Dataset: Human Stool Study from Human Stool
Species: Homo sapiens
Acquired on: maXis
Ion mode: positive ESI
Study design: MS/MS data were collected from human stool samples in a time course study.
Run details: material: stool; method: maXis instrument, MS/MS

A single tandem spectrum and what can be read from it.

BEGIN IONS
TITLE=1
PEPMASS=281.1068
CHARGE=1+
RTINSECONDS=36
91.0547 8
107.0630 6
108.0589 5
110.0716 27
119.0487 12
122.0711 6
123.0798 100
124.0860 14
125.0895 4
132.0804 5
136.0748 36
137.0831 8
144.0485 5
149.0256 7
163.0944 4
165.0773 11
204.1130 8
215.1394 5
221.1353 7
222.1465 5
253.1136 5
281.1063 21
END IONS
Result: Ion C12H17N4O2S+; neutral C12H16N4O2S, RDBE 7; structure open.
Fragment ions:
- m/z 281.1063 C12H17N4O2S+ precursor
- m/z 204.1130 C11H14N3O+
- m/z 165.0773 C7H9N4O+
- m/z 144.0485 C6H10NOS+
- m/z 137.0831 C6H9N4+
- m/z 136.0748 C6H8N4+•
- m/z 132.0804 C9H10N+
- m/z 123.0798 C8H11O+
- m/z 122.0711 C6H8N3+
- m/z 119.0487 C8H7O+
- m/z 110.0716 C5H8N3+
- m/z 107.0630 C3H11N2S+
- m/z 91.0547 C7H7+
